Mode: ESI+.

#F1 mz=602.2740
- 60.0448/4.06 C2H6NO+
- 70.0654/99.37 C4H8N+
- 72.0810/11.51 C4H10N+
- 84.0444/4.68 C4H6NO+
- 84.0808/5.44 C5H10N+
- 86.0964/28.98 C5H12N+
- 101.0709/5.71 C4H9N2O+
- 111.0441/18.44 C6H7O2+
- 116.0707/12.29 C5H10NO2+
- 120.0808/8.28 C8H10N+
- 127.0504/4.28 C5H7N2O2+
- 127.0868/15.91 C6H11N2O+
- 129.1024/10.19 C6H13N2O+
- 136.0759/4.57 C8H10NO+
- 145.0607/5.10 C5H9N2O3+
- 154.0627/21.52 C8H10O3+•
- 155.0814/16.76 C7H11N2O2+
- 201.1237/6.46 C9H17N2O3+
- 213.1233/11.18 C10H17N2O3+
- 229.1545/100.00 C11H21N2O3+
- 230.1578/12.82
- 286.1751/11.91 C13H24N3O4+
Annotation: Ion formula C24H40N7O11+; adduct and structure open. Eluted at 108 s.

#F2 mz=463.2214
- 56.0499/21.91 C3H6N+
- 70.0654/37.45 C4H8N+
- 72.0810/10.17 C4H10N+
- 84.0444/8.67 C4H6NO+
- 86.0965/54.05 C5H12N+
- 102.0549/10.10 C4H8NO2+
- 104.0528/100.00 C4H10NS+
- 116.0708/5.10 C5H10NO2+
- 120.0809/9.59 C8H10N+
- 136.0759/9.28 C8H10NO+
- 150.0582/5.08 C5H12NO2S+
- 173.0922/7.84 C7H13N2O3+
- 187.1079/17.16 C8H15N2O3+
- 197.1287/14.26 C10H17N2O2+
- 215.1389/47.36 C10H19N2O3+
- 216.1423/5.57
- 217.1179/5.19 C9H17N2O4+
- 221.0954/34.42
- 225.1231/7.79 C11H17N2O3+
- 243.1335/22.58 C11H19N2O4+
- 279.1329/5.45 C14H19N2O4+
- 356.1639/4.87 C16H26N3O4S+
Annotation: Likely formula C19H34N4O7S ([M+H]+, ion C19H35N4O7S+). Eluted at 116 s.
Possible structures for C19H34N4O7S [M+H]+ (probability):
- 0.13 CSCCC(NC(=O)C(CC(C)C)NC(=O)C(N)CCC(=O)O)C(=O)NC(C)C(=O)O (in silico)
- 0.03 CCC(C)C(NC(=O)C(N)CCC(=O)O)C(=O)NC(CCSC)C(=O)NC(C)C(=O)O (in silico)
- 0.84 something else

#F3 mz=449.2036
- 56.0499/11.20 C3H6N+
- 70.0654/68.07 C4H8N+
- 72.0810/45.17 C4H10N+
- 75.0554/10.85 C2H7N2O+
- 84.0444/18.36 C4H6NO+
- 86.0964/100.00 C5H12N+
- 102.0549/22.29 C4H8NO2+
- 104.0528/33.20 C4H10NS+
- 110.0713/17.08 C5H8N3+
- 116.0706/25.17 C5H10NO2+
- 120.0808/49.95 C8H10N+
- 136.0758/20.26 C8H10NO+
- 143.1180/92.63 C7H15N2O+
- 147.1128/10.51 C6H15N2O2+
- 150.0583/24.19 C5H12NO2S+
- 167.0814/22.14 C8H11N2O2+
- 171.1127/38.28 C8H15N2O2+
- 210.1489/36.28 C12H20NO2+
- 213.0873/18.81 C9H13N2O4+
- 213.1230/17.10 C10H17N2O3+
- 261.0898/47.75 C10H17N2O4S+
- 263.1390/18.18 C14H19N2O3+
Annotation: Likely formula C18H32N4O7S ([M+H]+, ion C18H33N4O7S+). Eluted at 126 s.
Possible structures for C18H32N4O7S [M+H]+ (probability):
- 0.14 CCC(C)C(NC(=O)CN)C(=O)NC(CCC(=O)O)C(=O)NC(CCSC)C(=O)O (in silico)
- 0.86 something else

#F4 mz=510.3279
- 70.0654/45.43 C4H8N+
- 72.0810/18.14 C4H10N+
- 86.0964/11.70 C5H12N+
- 110.0713/3.68
- 116.0706/18.23 C5H10NO2+
- 120.0809/3.75
- 136.0759/10.73 C8H10NO+
- 169.1335/2.96
- 171.1491/13.44 C9H19N2O+
- 187.1078/4.11 C8H15N2O3+
- 197.1288/4.74 C10H17N2O2+
- 199.1443/15.37 C10H19N2O2+
- 213.1234/100.00 C10H17N2O3+
- 214.1268/12.18
- 284.1596/2.74
- 312.1910/3.08
Annotation: Likely formula C25H43N5O6 ([M+H]+, ion C25H44N5O6+). Eluted at 127 s.
Possible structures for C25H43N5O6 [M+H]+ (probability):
- 0.06 CC(C)CC(N)C(=O)NC(CC(C)C)C(=O)NC(C)C(=O)N1CCCC1C(=O)N1CCCC1C(=O)O (in silico)
- 0.03 CCC(C)C(N)C(=O)NC(C(=O)NC(C)C(=O)N1CCCC1C(=O)N1CCCC1C(=O)O)C(C)CC (in silico)
- 0.03 CCC(C)C(NC(=O)C(N)CC(C)C)C(=O)NC(C)C(=O)N1CCCC1C(=O)N1CCCC1C(=O)O (in silico)
- 0.88 something else

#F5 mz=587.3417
- 70.0654/19.96 C4H8N+
- 72.0810/14.43 C4H10N+
- 84.0444/5.45 C4H6NO+
- 86.0965/100.00 C5H12N+
- 87.0997/5.00
- 101.0709/5.24 C4H9N2O+
- 102.0550/7.53 C4H8NO2+
- 118.0863/12.22 C5H12NO2+
- 183.1130/12.96 C9H15N2O2+
- 197.1286/6.46 C10H17N2O2+
- 201.1237/6.88 C9H17N2O3+
- 211.1078/14.66 C10H15N2O3+
- 215.1390/11.80 C10H19N2O3+
- 226.0821/6.18 C9H12N3O4+
- 228.1341/35.33 C10H18N3O3+
- 229.1178/6.38 C10H17N2O4+
- 229.1549/5.52 C11H21N2O3+
- 243.1329/5.13
- 244.0925/9.63 C9H14N3O5+
- 340.1489/6.18
- 357.1766/26.61 C15H25N4O6+
- 470.2609/4.72 C21H36N5O7+
Annotation: Likely formula C26H46N6O9 ([M+H]+, ion C26H47N6O9+). Eluted at 144 s.

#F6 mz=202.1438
- 55.0547/2.14 C4H7+
- 57.0703/20.84 C4H9+
- 69.0701/2.22 C5H9+
- 71.0494/9.71 C4H7O+
- 72.0810/100.00 C4H10N+
- 73.0843/5.08
- 84.0445/3.78
- 84.0807/3.29 C5H10N+
- 85.0648/19.09 C5H9O+
- 86.0964/99.80 C5H12N+
- 87.0997/6.35
- 118.0863/62.55 C5H12NO2+ (C5H8O lost)
- 119.0902/4.16
- 120.0809/5.04
- 126.0550/8.04
- 132.1020/31.67 C6H14NO2+ (C4H6O lost)
- 133.1060/2.73
- 138.0553/5.26
- 144.0657/2.36
- 156.1382/15.38 C9H18NO+ (CH2O2 lost)
- 174.0914/8.67
- 179.1179/14.23
Annotation: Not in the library, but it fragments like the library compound (CCCC(NC(=O)CC)C(=O)O) offset by +28.0313 = +C2H4. Formula C10H19NO3, [M+H]+. The scaffold is a hypothesis. Eluted at 174 s.

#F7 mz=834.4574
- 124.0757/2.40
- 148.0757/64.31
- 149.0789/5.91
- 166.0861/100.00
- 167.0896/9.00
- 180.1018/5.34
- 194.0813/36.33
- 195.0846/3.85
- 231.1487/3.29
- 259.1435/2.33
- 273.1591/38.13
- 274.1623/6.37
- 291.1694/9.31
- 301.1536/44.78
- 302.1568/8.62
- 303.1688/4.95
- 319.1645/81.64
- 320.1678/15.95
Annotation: Unknown. Eluted at 183 s.

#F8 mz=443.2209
- 70.0654/3.55
- 72.0810/10.33 C4H10N+
- 84.0808/2.76
- 86.0965/16.10 C5H12N+
- 115.0866/2.21
- 120.0809/5.03 C8H10N+
- 136.0760/3.81
- 137.0599/3.51
- 145.0285/23.50 C9H5O2+
- 146.0320/2.17
- 173.1285/2.22
- 177.0547/100.00 C10H9O3+
- 178.0580/11.79
- 180.1019/3.51
- 185.1650/2.38
- 213.1597/2.06
- 250.1433/11.14 C14H20NO3+
- 267.1698/34.45 C14H23N2O3+
- 268.1730/5.69
- 293.1491/2.16
- 443.2185/2.90 C24H31N2O6+ (precursor)
Annotation: Ion formula C24H31N2O6+; adduct and structure open. Likely class: Cinnamic acids and derivatives. Eluted at 187 s.

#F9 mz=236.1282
- 71.0494/6.13 C4H7O+ from *C(=O)CCC
- 120.0809/100.00 C8H10N+ phenylalanine immonium
- 121.0843/10.27
- 135.0804/2.26
- 166.0863/50.98 C9H12NO2+ from *NC(Cc1ccccc1)C(=O)O
- 167.0897/6.15
- 190.1226/2.81 C12H16NO+ (CH2O2 lost)
Annotation: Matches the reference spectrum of Phe-C4:0. Formula C13H17NO3, ion [M+H]+, structure CCCC(=O)NC(Cc1ccccc1)C(=O)O. Eluted at 190 s.

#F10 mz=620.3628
- 70.0654/18.86 C4H8N+
- 72.0810/15.65 C4H10N+
- 86.0965/87.99 C5H12N+
- 87.0997/5.17
- 102.0550/8.33 C4H8NO2+
- 118.0863/24.38 C5H12NO2+
- 120.0809/100.00 C8H10N+
- 121.0841/8.82
- 129.0661/4.51 C5H9N2O2+
- 180.1022/3.69
- 197.1288/16.66 C10H17N2O2+
- 215.1390/28.61 C10H19N2O3+
- 225.1233/4.54 C11H17N2O3+
- 231.1704/9.53 C11H23N2O3+
- 233.1649/92.14 C14H21N2O+
- 234.1683/15.11
- 243.1336/17.10 C11H19N2O4+
- 261.1592/57.37 C15H21N2O2+
- 262.1627/9.98
- 390.2021/35.72 C20H28N3O5+
- 391.2055/8.92
- 503.2871/3.57
Annotation: Likely formula C31H49N5O8 ([M+H]+, ion C31H50N5O8+). Eluted at 191 s.
Possible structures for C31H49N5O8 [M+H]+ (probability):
- 0.11 CCC(C)C(NC(=O)C(N)Cc1ccccc1)C(=O)NC(CCC(=O)O)C(=O)NC(C(=O)NC(C(=O)O)C(C)C)C(C)CC (in silico)
- 0.03 CC(C)CC(NC(=O)C(N)Cc1ccccc1)C(=O)NC(CCC(=O)O)C(=O)NC(CC(C)C)C(=O)NC(C(=O)O)C(C)C (in silico)
- 0.03 CCC(C)C(NC(=O)C(CCC(=O)O)NC(=O)C(CC(C)C)NC(=O)C(N)Cc1ccccc1)C(=O)NC(C(=O)O)C(C)C (in silico)
- 0.83 something else

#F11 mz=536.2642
- 70.0654/4.87 C4H8N+
- 84.0445/2.91
- 84.0808/10.88 C5H10N+
- 86.0965/10.55 C5H12N+
- 120.0809/4.61 C8H10N+
- 126.0221/6.51 C2H8NO3S+
- 129.0659/6.71
- 129.1024/4.98
- 130.0501/7.75 C5H8NO3+
- 130.0864/4.57 C6H12NO2+
- 147.0786/6.40 C8H12NaO+
- 147.1157/3.08
- 148.0040/100.00
- 180.1020/4.82 C10H14NO2+
- 213.1272/3.62
- 337.2526/2.77
- 411.2498/9.27 C24H36NaO4+
- 412.2523/2.70
- 500.2424/3.30
- 518.2546/7.70 C26H41NNaO6S+ (H2O lost)
- 519.2693/2.78
- 536.2661/7.93 C26H43NNaO7S+ (precursor)
Annotation: Likely formula C26H43NO7S ([M+Na]+, ion C26H43NNaO7S+). Eluted at 199 s.
Possible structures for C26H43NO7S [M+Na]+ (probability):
- 0.10 7-oxo-taurodeoxycholate, CC(CCC(=O)NCCS(=O)(=O)O)C1CCC2C3C(=O)CC4CC(O)CCC4(C)C3CC(O)C12C
- 0.90 something else

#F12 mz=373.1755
- 81.0700/3.50
- 86.0965/12.56 C5H12N+
- 95.0854/3.78
- 107.0856/2.93
- 109.1011/3.54
- 119.0858/2.71
- 124.0758/8.92 C7H10NO+
- 126.0220/4.08
- 199.1804/3.38
- 204.1019/5.23 C12H14NO2+
- 232.0965/11.88 C13H14NO3+
- 236.1104/3.27
- 250.1070/44.24 C13H16NO4+
- 295.1438/4.02 C18H19N2O2+ (C2H6O3 lost)
- 297.1585/3.08
- 299.1382/3.82
- 316.0667/5.56
- 327.1697/56.64 C19H23N2O3+ (CH2O2 lost)
- 328.1732/13.53
- 355.1650/100.00 C20H23N2O4+ (H2O lost)
- 356.1682/28.91
- 357.1795/16.21
Annotation: Ion formula probably C20H25N2O5+. Eluted at 201 s.

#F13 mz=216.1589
- 56.9653/2.15
- 57.0703/13.11 C4H9+
- 69.0701/2.38
- 72.0811/2.88
- 85.0649/12.50 C5H9O+
- 86.0965/100.00 C5H12N+
- 87.0997/7.01
- 132.1021/41.58 C6H14NO2+ (C5H8O lost)
- 133.1062/3.35
- 170.1542/7.88 C10H20NO+ (CH2O2 lost)
- 201.1147/3.81
- 202.1220/2.18
Annotation: Likely formula C11H21NO3 ([M+H]+, ion C11H22NO3+). Likely class: Carboxylic acids and derivatives. Eluted at 203 s.
Possible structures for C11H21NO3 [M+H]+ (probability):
- 0.05 4-methyl-2-(3-methylbutanoylamino)pentanoic acid, CC(C)CC(=O)NC(CC(C)C)C(=O)O (in silico)
- 0.05 4-methyl-2-(2-methylbutanoylamino)pentanoic acid, CCC(C)C(=O)NC(CC(C)C)C(=O)O
- 0.90 something else

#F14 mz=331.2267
- 81.0700/70.17 C6H9+
- 83.0856/40.16 C6H11+
- 93.0699/34.94 C7H9+
- 95.0855/45.09 C7H11+
- 105.0700/32.93 C8H9+
- 107.0855/40.87 C8H11+
- 109.1013/49.51 C8H13+
- 119.0857/38.09 C9H11+
- 121.1013/32.37 C9H13+
- 126.0221/55.57
- 133.1014/37.74 C10H13+
- 135.1170/47.66 C10H15+
- 147.1170/57.76 C11H15+
- 149.1326/34.91 C11H17+
- 151.0754/37.55 C9H11O2+
- 159.1169/41.55 C12H15+
- 161.1325/100.00 C12H17+
- 175.1483/36.96 C13H19+
- 231.1379/42.85 C15H19O2+
- 269.1896/31.54 C19H25O+ (C2H6O2 lost)
- 313.2149/88.67 C21H29O2+ (H2O lost)
- 331.2266/84.86 C21H31O3+ (precursor)
Annotation: Ion formula C21H31O3+; adduct and structure open. Eluted at 218 s.

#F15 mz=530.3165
- 81.0700/11.29 C6H9+
- 86.0965/10.40 C5H12N+
- 95.0855/11.90 C7H11+
- 107.0858/11.69 C8H11+
- 109.1014/12.46 C8H13+
- 126.0221/100.00 C2H8NO3S+
- 145.1014/22.35 C11H13+
- 159.1168/18.97 C12H15+
- 171.1168/8.81 C13H15+
- 199.1482/10.22 C15H19+
- 213.1640/17.35 C16H21+
- 222.0796/15.25 C8H16NO4S+
- 223.1485/11.92 C17H19+
- 227.1796/13.96 C17H23+
- 241.1585/13.55 C17H21O+
- 253.1944/10.03 C19H25+
- 351.2684/29.49 C25H35O+
- 397.3095/11.71
- 415.3209/47.51
- 416.3246/9.91
- 476.2835/74.56 C27H42NO4S+ (3 H2O lost)
- 477.2869/29.27
Annotation: Likely formula C27H47NO7S ([M+H]+, ion C27H48NO7S+). Eluted at 232 s.
Possible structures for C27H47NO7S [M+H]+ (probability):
- 0.14 CC(CCCC(=O)NCCS(=O)(=O)O)C1CCC2C3C(O)CC4CC(O)CCC4(C)C3CC(O)C12C (in silico)
- 0.86 something else

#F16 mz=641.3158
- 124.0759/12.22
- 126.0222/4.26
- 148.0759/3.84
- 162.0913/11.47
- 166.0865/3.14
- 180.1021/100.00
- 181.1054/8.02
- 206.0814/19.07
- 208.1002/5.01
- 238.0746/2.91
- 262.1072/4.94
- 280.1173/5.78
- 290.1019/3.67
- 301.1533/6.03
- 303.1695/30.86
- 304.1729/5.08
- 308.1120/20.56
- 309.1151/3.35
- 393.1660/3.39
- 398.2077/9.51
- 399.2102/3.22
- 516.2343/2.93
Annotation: No annotation. Eluted at 233 s.

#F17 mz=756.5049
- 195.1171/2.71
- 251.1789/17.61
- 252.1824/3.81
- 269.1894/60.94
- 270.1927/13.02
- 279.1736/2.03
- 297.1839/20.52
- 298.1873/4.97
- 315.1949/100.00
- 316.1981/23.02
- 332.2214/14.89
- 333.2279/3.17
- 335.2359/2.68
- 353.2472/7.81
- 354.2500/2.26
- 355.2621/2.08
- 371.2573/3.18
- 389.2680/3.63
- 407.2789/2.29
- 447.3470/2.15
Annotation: No annotation. Eluted at 243 s.

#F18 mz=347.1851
- 95.0854/4.06 C7H11+
- 109.1012/6.31 C8H13+
- 133.0649/59.38 C9H9O+
- 134.0683/5.53
- 135.0806/5.94 C9H11O+
- 159.0803/4.09 C11H11O+
- 173.0963/9.48 C12H13O+
- 179.1430/6.85
- 199.1120/6.76 C14H15O+
- 227.1793/5.29
- 255.1740/100.00 C18H23O+ (C2H4O4 lost)
- 256.1773/22.19
- 273.1844/5.21 C18H25O2+ (C2H2O3 lost)
- 283.1685/11.05 C19H23O2+ (CH2O2 + H2O lost)
- 285.1841/6.43
- 301.1790/99.32 C19H25O3+ (CH2O2 lost)
- 302.1823/23.33
- 303.1931/4.14
- 329.1742/71.39 C20H25O4+ (H2O lost)
- 330.1761/16.94
- 331.1871/5.90
- 347.1842/6.34 C20H27O5+ (precursor)
Annotation: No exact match. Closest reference: Gibberellin A12, C=C1CC23CC1CCC2C1(C)CCCC(C)(C(=O)O)C1C3C(=O)O ([M+H]+ 333.2060), shifted by +13.9793 (+O -H2). Likely C20H26O5, observed as [M+H]+. Treat the relationship as a lead only. Eluted at 244 s.

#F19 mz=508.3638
- 100.0756/100.00 C5H10NO+
- 101.0597/9.06 C5H9O2+
- 101.0789/5.54
- 104.1069/8.30 C5H14NO+
- 107.0855/3.51
- 118.0863/32.89 C5H12NO2+
- 159.1168/4.12 C12H15+
- 184.0733/9.31
- 199.1482/5.06 C15H19+
- 200.1283/15.92 C10H18NO3+
- 209.1325/8.61 C16H17+
- 213.1637/7.89 C16H21+
- 227.1432/6.18 C16H19O+
- 227.1788/6.37 C17H23+
- 319.2413/9.66
- 337.2518/18.36
- 338.2550/6.00
- 454.3316/51.07 C29H44NO3+ (3 H2O lost)
- 455.3350/18.52
- 472.3422/14.79 C29H46NO4+ (2 H2O lost)
- 473.3453/5.18
- 490.3528/5.85 C29H48NO5+ (H2O lost)
Annotation: Val-CA, CC(C)C(NC(=O)CCC(C)C1CCC2C3C(O)CC4CC(O)CCC4(C)C3CC(O)C12C)C(=O)O or a close isomer (C29H49NO6, [M+H]+). Eluted at 246 s.

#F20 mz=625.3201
- 55.0547/20.63 C4H7+
- 83.0856/34.42 C6H11+
- 126.0221/28.78
- 126.0914/36.33 C7H12NO+
- 180.1020/21.28 C10H14NO2+
- 289.1541/19.35 C16H21N2O3+
- 299.1399/16.78 C17H19N2O3+
- 301.1540/38.04 C17H21N2O3+
- 328.1655/18.41 C18H22N3O3+
- 329.1732/66.60
- 346.1917/29.57 C22H24N3O+
- 422.2075/46.75 C24H28N3O4+
- 464.2186/100.00 C26H30N3O5+
- 465.2215/35.57
- 482.2292/85.60 C26H32N3O6+
- 483.2320/29.15
- 500.2388/74.27 C26H34N3O7+
- 501.2424/26.27
- 589.3013/44.85 C33H41N4O6+ (2 H2O lost)
- 590.3022/16.77
- 607.3110/23.96 C33H43N4O7+ (H2O lost)
- 625.3237/31.40 C33H45N4O8+ (precursor)
Annotation: Likely formula C33H44N4O8 ([M+H]+, ion C33H45N4O8+). Likely class: Tetrapyrroles and derivatives. Eluted at 252 s.

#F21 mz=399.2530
- 67.0546/26.49 C5H7+
- 81.0701/47.39 C6H9+
- 93.0699/29.22 C7H9+
- 95.0855/56.88 C7H11+
- 107.0856/25.85 C8H11+
- 109.1013/41.80 C8H13+
- 119.0858/21.55 C9H11+
- 121.1028/31.45
- 123.1170/24.98 C9H15+
- 133.1013/22.84 C10H13+
- 135.1170/21.11 C10H15+
- 159.0806/39.60 C11H11O+
- 171.0805/100.00 C12H11O+
- 187.1482/30.13 C14H19+
- 195.0809/22.68 C14H11O+
- 197.0964/65.82 C14H13O+
- 209.0968/21.25 C15H13O+
- 223.1692/32.01 C14H23O2+
- 257.1166/29.66 C16H17O3+
- 363.2311/22.16 C25H31O2+ (2 H2O lost)
- 381.2420/50.00 C25H33O3+ (H2O lost)
- 382.2458/20.14
Annotation: Ion formula C25H35O4+; adduct and structure open. Eluted at 258 s.

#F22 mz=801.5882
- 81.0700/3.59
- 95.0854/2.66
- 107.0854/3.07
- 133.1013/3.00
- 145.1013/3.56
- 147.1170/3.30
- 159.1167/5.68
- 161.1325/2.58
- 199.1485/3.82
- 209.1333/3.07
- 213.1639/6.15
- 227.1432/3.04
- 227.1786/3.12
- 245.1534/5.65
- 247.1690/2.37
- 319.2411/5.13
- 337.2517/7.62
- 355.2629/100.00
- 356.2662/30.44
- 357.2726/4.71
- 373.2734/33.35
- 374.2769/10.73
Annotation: No annotation. Eluted at 267 s.

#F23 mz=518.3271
- 81.0700/4.58 C6H9+
- 93.0698/3.63 C7H9+
- 95.0855/4.94 C7H11+
- 105.0699/2.52 C8H9+
- 107.0856/4.57 C8H11+
- 109.1013/3.48 C8H13+
- 119.0857/3.39 C9H11+
- 121.1012/4.71 C9H13+
- 126.0221/6.59 C2H8NO3S+
- 133.1029/2.38
- 135.1185/3.89
- 147.1170/2.55 C11H15+
- 157.1010/2.66 C12H13+
- 159.1169/2.53 C12H15+
- 161.1325/2.31 C12H17+
- 175.1484/3.25 C13H19+
- 199.1485/2.46 C15H19+
- 217.1589/2.41 C15H21O+
- 235.1691/2.73
- 449.2565/2.26
- 464.2805/2.76
- 518.3270/100.00 C30H48NO4S+ (precursor)
Annotation: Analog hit: (((3b)-3-hydroxy-24-oxocholan-5-en-24-yl)amino)ethanesulfonic acid | CC(CCC(=O)NCCS(=O)(=O)O)C1CCC2C3CC=C4CC(O)CCC4(C)C3CCC12C | [M+H-H2O]+ | delta +54.0470 | +C4H6. That gives C30H48NO4S+. Treat the relationship as a lead only. Eluted at 270 s.

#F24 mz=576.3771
- 69.0701/24.91 C5H9+
- 87.0441/57.96 C4H7O2+
- 89.0597/50.68 C4H9O2+
- 103.0389/100.00 C4H7O3+
- 104.1070/12.76
- 107.0855/11.20 C8H11+
- 111.1168/18.66 C8H15+
- 121.0648/22.40 C8H9O+
- 126.0220/10.97
- 131.0704/22.73 C6H11O3+
- 133.0651/13.57 C9H9O+
- 133.0862/24.56 C6H13O3+
- 147.0806/21.25 C10H11O+
- 161.0961/18.52 C11H13O+
- 165.0909/12.30 C10H13O2+
- 175.0987/13.99 C11H13NO+•
- 175.1142/12.89
- 183.1381/23.82 C11H19O2+
- 184.0736/20.17 C9H12O4+•
- 289.2154/14.79 C19H29O2+
- 447.3457/11.69 C28H47O4+
- 576.3715/15.09 C29H54NO10+ (precursor)
Annotation: Likely formula C29H50O10 ([M+NH4]+, ion C29H54NO10+). Eluted at 272 s.

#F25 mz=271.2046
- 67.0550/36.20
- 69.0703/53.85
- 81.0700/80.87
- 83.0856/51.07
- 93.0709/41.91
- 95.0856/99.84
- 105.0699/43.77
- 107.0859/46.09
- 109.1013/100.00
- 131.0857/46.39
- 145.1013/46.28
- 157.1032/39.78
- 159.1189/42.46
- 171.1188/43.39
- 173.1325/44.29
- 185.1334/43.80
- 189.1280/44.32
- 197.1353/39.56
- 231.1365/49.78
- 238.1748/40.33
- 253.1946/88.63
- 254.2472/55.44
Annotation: Unknown. Eluted at 284 s.

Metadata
Source: Mus musculus
Instrument: Q-Exactive
Preparation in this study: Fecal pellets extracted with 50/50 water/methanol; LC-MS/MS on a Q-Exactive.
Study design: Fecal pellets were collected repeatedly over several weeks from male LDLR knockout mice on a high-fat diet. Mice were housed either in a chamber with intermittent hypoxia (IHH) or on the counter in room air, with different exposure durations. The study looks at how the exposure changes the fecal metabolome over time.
Latitude and longitude as deposited: 32.84 N, 117.26 W
Material: feces
Time: collection 3
Extract: 50/50 water/methanol
Cage: 5
Setting: In chamber
Dose: 6 weeks
Medium: high-fat diet
Genotype: LDLR knockout
Treatment: intermittent hypoxia (IHH)
Study: Mouse Fecal Metabolites
